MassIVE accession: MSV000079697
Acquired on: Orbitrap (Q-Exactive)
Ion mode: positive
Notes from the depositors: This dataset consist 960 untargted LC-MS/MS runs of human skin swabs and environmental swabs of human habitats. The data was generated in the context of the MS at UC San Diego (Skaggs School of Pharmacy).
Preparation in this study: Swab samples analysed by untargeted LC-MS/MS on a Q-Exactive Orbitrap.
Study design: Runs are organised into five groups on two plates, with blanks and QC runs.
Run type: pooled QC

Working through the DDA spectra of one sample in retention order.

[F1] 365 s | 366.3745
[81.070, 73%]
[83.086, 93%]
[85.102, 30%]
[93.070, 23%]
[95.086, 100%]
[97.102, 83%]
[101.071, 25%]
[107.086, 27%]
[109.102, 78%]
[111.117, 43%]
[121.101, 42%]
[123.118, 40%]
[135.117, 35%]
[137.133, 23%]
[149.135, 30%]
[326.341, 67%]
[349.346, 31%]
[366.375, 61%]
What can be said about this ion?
Composition C24H48NO+; not identified further. Class: Fatty Acyls.

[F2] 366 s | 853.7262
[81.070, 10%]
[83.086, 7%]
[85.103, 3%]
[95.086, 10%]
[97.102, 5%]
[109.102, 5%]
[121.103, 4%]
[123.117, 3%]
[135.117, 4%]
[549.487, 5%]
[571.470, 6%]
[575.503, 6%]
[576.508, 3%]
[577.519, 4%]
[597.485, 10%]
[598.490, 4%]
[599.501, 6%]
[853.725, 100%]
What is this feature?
Tentative composition C53H98NaO6+.

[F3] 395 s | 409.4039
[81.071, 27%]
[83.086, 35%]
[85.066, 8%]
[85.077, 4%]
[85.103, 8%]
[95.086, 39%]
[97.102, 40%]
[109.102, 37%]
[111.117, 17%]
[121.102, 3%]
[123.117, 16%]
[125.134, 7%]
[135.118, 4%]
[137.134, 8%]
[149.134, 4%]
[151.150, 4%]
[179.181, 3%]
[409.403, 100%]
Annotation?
Ion C27H53O2+, likely [M+H]+ of C27H52O2; structure open.

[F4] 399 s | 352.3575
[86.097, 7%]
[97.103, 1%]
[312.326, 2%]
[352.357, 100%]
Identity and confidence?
Composition C23H46NO+; not identified further.

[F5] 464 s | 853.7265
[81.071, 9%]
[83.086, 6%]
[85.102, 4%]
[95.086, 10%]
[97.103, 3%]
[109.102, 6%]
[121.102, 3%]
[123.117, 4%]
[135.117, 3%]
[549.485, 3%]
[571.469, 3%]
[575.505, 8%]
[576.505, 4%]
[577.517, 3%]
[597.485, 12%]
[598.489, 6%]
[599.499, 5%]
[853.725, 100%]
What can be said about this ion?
Tentative composition C53H98NaO6+.
